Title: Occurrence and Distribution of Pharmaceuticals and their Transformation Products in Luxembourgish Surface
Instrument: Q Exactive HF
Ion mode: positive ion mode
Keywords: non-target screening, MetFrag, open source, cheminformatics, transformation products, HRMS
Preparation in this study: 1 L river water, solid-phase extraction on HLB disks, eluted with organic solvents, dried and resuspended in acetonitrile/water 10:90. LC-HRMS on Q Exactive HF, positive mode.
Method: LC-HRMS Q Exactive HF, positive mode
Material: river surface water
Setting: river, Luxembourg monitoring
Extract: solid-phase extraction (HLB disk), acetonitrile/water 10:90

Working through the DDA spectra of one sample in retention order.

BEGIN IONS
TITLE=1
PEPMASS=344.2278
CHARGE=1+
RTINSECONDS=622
87.0442 3
89.0598 100 C4H9O2+
133.0861 61 C6H13O3+
177.1124 11 C8H17O4+ loss of C6H17NO4
327.2013 3
END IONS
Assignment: [M+NH4]+ of C14H30O8: heptaethylene glycol, OCCOCCOCCOCCOCCOCCOCCO, or an isomer much like it. Class: Organooxygen compounds.
Possible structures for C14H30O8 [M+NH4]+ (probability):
- heptaethylene glycol, OCCOCCOCCOCCOCCOCCOCCO: 48%
- none of these: 52%

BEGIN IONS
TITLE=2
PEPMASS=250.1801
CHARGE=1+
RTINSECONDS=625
58.0653 3 C3H8N+ loss of C12H16O2
91.0543 52 C7H7+ loss of C8H17NO2
158.1176 33 C8H16NO2+ loss of C7H8
250.1800 100 C15H24NO2+ (precursor)
END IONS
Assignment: Ion C15H24NO2+, likely [M]+ of C15H24NO2; structure open. Class: Benzene and substituted derivatives.
Possible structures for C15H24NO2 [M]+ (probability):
- C[N+](C)(CCCCCC(=O)O)Cc1ccccc1 (in silico): 23%
- none of these: 77%

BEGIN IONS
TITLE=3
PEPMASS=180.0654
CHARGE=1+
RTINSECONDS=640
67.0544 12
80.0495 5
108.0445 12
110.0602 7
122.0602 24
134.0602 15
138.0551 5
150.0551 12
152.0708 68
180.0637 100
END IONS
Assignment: No confident match or formula.

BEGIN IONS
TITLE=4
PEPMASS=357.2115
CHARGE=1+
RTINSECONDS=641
57.0337 35 C3H5O+
59.0494 7 C3H7O+
87.0442 6 C4H7O2+
89.0598 100 C4H9O2+
101.0599 70 C5H9O2+
107.0704 4 C4H11O3+
133.0860 26 C6H13O3+
145.0860 28 C7H13O3+
151.0966 5 C6H15O4+
163.0966 3
END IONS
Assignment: Ion C15H33O9+, likely [M+H]+ of C15H32O9; structure open.
Possible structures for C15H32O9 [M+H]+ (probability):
- 1,3-bis[2-[2-(2-hydroxyethoxy)ethoxy]ethoxy]propan-2-ol, OCCOCCOCCOCC(O)COCCOCCOCCO: 16%
- none of these: 84%

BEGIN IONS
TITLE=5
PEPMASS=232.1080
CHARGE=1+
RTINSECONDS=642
56.0497 36 C3H6N+ loss of C9H8N2O2
58.0654 7 C3H8N+ loss of C9H6N2O2
83.0605 50 C4H7N2+ loss of C8H7NO2
85.0762 8 C4H9N2+ loss of C8H5NO2
104.0496 32 C7H6N+ loss of C5H8N2O2
159.0918 13 C10H11N2+ loss of C2H3NO2
187.0868 16 C11H11N2O+ loss of CH3NO
204.1133 63 C11H14N3O+ loss of CO
214.0976 100 C12H12N3O+ loss of H2O
232.1081 65 C12H14N3O2+ (precursor)
END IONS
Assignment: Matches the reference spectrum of 4-Formylaminoantipyrine. Formula C12H13N3O2, ion [M+H]+, structure Cc1c(NC=O)c(=O)n(-c2ccccc2)n1C.

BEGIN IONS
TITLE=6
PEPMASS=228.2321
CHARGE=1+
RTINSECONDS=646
57.0702 3 C4H9+ loss of C10H21NO
60.0446 12 C2H6NO+ loss of C12H24
71.0857 2 C5H11+ loss of C9H19NO
83.0605 3
85.1013 1 C6H13+ loss of C8H17NO
104.0495 2
159.0918 2
200.1159 1
210.1123 3
228.2323 100 C14H30NO+ (precursor)
END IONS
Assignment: Ion C14H30NO+, likely [M+H]+ of C14H29NO; structure open.
Possible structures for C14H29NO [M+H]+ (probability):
- N-dodecylacetamide, CCCCCCCCCCCCNC(C)=O: 48%
- CC(=O)NCCCCCCCCCC(C)C (in silico): 3%
- none of these: 49%

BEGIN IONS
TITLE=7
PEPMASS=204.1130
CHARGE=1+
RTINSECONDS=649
56.0497 100 C3H6N+ loss of C8H8N2O
83.0605 28 C4H7N2+ loss of C7H7NO
85.0761 19 C4H9N2+ loss of C7H5NO
94.0653 18 C6H8N+ loss of C5H6N2O
111.0555 9 C5H7N2O+ loss of C6H7N
146.0602 9 C9H8NO+ loss of C2H6N2
159.0919 26 C10H11N2+ loss of CH3NO
187.0868 24 C11H11N2O+ loss of NH3
190.0501 14
204.1135 62 C11H14N3O+ (precursor)
END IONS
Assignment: C11H13N3O, seen as [M+H]+. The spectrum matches 4-Aminoantipyrine, c1ccc(-n2c(=O)c(N)c(C)n2C)cc1 (MSI level 2).

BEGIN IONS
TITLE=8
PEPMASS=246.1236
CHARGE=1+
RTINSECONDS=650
56.0497 4 C3H6N+ loss of C10H10N2O2
83.0604 18 C4H7N2+ loss of C9H9NO2
104.0496 17 C7H6N+ loss of C6H10N2O2
159.0918 3 C10H11N2+ loss of C3H5NO2
187.0867 4 C11H11N2O+ (piece *c1c(C)n(C)n(-c2ccccc2)c1=O)
204.1132 45 C11H14N3O+ loss of C2H2O
228.1131 100 C13H14N3O+ loss of H2O
246.1237 12 C13H16N3O2+ (precursor)
END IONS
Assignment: 4-Acetamidoantipyrine, C13H15N3O2, [M+H]+, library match (level 2). SMILES CC(=O)Nc1c(C)n(C)n(-c2ccccc2)c1=O

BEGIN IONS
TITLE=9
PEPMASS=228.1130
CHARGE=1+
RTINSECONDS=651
60.0446 6 C2H6NO+ loss of C11H8N2
83.0605 23 C4H7N2+ loss of C9H7NO
94.0653 5 C6H8N+ loss of C7H6N2O
104.0496 20 C7H6N+ loss of C6H8N2O
145.0761 4 C9H9N2+ loss of C4H5NO
159.0919 14 C10H11N2+ loss of C3H3NO
173.0712 7 C10H9N2O+ loss of C3H5N
187.0868 4 C11H11N2O+ loss of C2H3N
213.0898 7 C12H11N3O+•
228.1132 100 C13H14N3O+ (precursor)
END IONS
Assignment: The ion is C13H14N3O+.

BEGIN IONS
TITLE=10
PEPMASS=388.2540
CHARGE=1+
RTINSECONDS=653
87.0442 5 C4H7O2+
89.0598 100 C4H9O2+
101.0598 4 C5H9O2+
103.0391 6 C4H7O3+
107.0704 2
133.0860 58 C6H13O3+
145.0860 2
177.1122 11 C8H17O4+
END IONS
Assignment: [M+NH4]+ of C16H34O9: Octaethylene glycol, OCCOCCOCCOCCOCCOCCOCCOCCO, or an isomer much like it.
Possible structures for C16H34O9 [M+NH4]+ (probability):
- Octaethylene glycol, OCCOCCOCCOCCOCCOCCOCCOCCO: 46%
- none of these: 54%

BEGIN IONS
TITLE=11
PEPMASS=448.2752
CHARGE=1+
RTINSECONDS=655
57.0338 24 C3H5O+
59.0494 7 C3H7O+
87.0443 8 C4H7O2+
89.0598 42 C4H9O2+
99.0442 8 C5H7O2+
101.0599 100 C5H9O2+
133.0861 26 C6H13O3+
145.0861 35 C7H13O3+
163.0966 28 C7H15O4+
207.1233 9 C9H19O5+
END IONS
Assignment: Ion C18H42NO11+, likely [M+NH4]+ of C18H38O11; structure open. Class: Organooxygen compounds.

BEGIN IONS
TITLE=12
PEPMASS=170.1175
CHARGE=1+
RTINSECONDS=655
98.0966 3 C6H12N+ loss of C3H4O2
100.0758 3 C5H10NO+ loss of C4H6O
110.0602 7 C6H8NO+ loss of C3H8O
124.0759 7 C7H10NO+ loss of C2H6O
125.0153 2
126.0916 2 C7H12NO+ loss of C2H4O
152.0343 2
152.0709 5
152.1072 3 C9H14NO+ loss of H2O
170.1176 100 C9H16NO2+ (precursor)
END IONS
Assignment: The ion is C9H16NO2+.

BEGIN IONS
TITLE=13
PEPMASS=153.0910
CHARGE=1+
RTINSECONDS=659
79.0543 16 C6H7+ loss of C3H6O2
84.9598 19
93.0700 44 C7H9+ loss of C2H4O2
95.0493 24 C6H7O+ loss of C3H6O
104.9483 26
106.9639 38
107.0857 48 C8H11+ loss of CH2O2
111.0806 30 C7H11O+ loss of C2H2O
135.0806 49 C9H11O+ loss of H2O
153.0912 100 C9H13O2+ (precursor)
END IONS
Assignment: The ion is C9H13O2+.

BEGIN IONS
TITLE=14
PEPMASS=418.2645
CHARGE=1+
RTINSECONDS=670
57.0337 14 C3H5O+
87.0442 5 C4H7O2+
89.0598 100 C4H9O2+
101.0598 42 C5H9O2+
133.0860 53 C6H13O3+
145.0860 37 C7H13O3+
151.0965 7 C6H15O4+
177.1122 5 C8H17O4+
195.1227 5 C8H19O5+
207.1228 4 C9H19O5+
END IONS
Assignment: Ion C17H40NO10+, likely [M+NH4]+ of C17H36O10; structure open.
Possible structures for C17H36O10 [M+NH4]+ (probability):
- OCCOCCOCCOCCOCCOCC(O)COCCOCCO (in silico): 8%
- OCCOCCOCCOCCOCC(O)COCCOCCOCCO (in silico): 7%
- none of these: 85%

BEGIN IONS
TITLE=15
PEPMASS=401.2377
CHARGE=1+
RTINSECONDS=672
57.0337 13 C3H5O+
59.0493 3
87.0441 6 C4H7O2+
89.0597 100 C4H9O2+
101.0598 26 C5H9O2+
107.0703 3
133.0859 48 C6H13O3+
145.0859 19 C7H13O3+
151.0965 3
246.0421 2
END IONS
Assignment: Ion C17H37O10+, likely [M+H]+ of C17H36O10; structure open.
Possible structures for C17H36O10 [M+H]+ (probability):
- OCCOCCOCCOCCOCC(O)COCCOCCOCCO (in silico): 8%
- OCCOCCOCCOCCOCC(CO)OCCOCCOCCO (in silico): 3%
- none of these: 89%

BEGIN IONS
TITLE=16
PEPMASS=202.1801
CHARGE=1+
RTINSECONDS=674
86.0966 100 C5H12N+ loss of C6H12O2
146.1178 6 C7H16NO2+ loss of C4H8
156.0390 2
184.0430 3
202.1804 88 C11H24NO2+ (precursor)
END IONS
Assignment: Ion C11H24NO2+, likely [M+H]+ of C11H23NO2; structure open.

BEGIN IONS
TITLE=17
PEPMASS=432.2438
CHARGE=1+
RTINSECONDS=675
57.0338 6 C3H5O+
87.0442 8 C4H7O2+
89.0599 100 C4H9O2+
99.0443 4 C5H7O2+
101.0599 18 C5H9O2+
103.0391 24 C4H7O3+
133.0861 55 C6H13O3+
145.0861 15 C7H13O3+
163.0967 5 C7H15O4+
177.1124 8 C8H17O4+
END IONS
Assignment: Ion C17H38NO11+, likely [M+NH4]+ of C17H34O11; structure open.

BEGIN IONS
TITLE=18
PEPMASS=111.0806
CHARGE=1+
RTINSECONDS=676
55.0181 7 C3H3O+ loss of C4H8
55.0545 38 C4H7+ loss of C3H4O
67.0544 5 C5H7+ loss of C2H4O
69.0701 4 C5H9+ loss of C2H2O
81.0700 5 C6H9+ loss of CH2O
83.0493 4 C5H7O+ loss of C2H4
83.0857 24 C6H11+ loss of CO
91.0544 6
93.0701 17 C7H9+ loss of H2O
111.0806 100 C7H11O+ (precursor)
END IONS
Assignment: The ion is C7H11O+.

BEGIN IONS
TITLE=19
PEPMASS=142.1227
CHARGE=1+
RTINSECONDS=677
55.0545 31 C4H7+ loss of C4H9NO
57.0701 12 C4H9+ loss of C4H7NO
69.0336 8 C4H5O+ loss of C4H11N
83.0856 69 C6H11+ loss of C2H5NO
86.0602 12 C4H8NO+ loss of C4H8
97.1013 73 C7H13+ loss of CH3NO
100.1122 12 C6H14N+ loss of C2H2O
107.0857 9 C8H11+ loss of H2O + NH3
125.0962 47 C8H13O+ loss of NH3
142.1228 100 C8H16NO+ (precursor)
END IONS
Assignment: The ion is C8H16NO+.

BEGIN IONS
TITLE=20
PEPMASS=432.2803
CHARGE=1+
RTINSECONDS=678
57.0337 3
87.0442 6 C4H7O2+
89.0598 100 C4H9O2+
99.0441 3
101.0598 8 C5H9O2+
103.0390 17 C4H7O3+
133.0860 57 C6H13O3+
145.0860 9 C7H13O3+
147.0652 3
177.1122 8 C8H17O4+
END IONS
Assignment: [M+NH4]+ of C18H38O10: Nonaethylene glycol, OCCOCCOCCOCCOCCOCCOCCOCCOCCO, or an isomer much like it.
Possible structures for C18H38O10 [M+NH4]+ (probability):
- Nonaethylene glycol, OCCOCCOCCOCCOCCOCCOCCOCCOCCO: 42%
- none of these: 58%
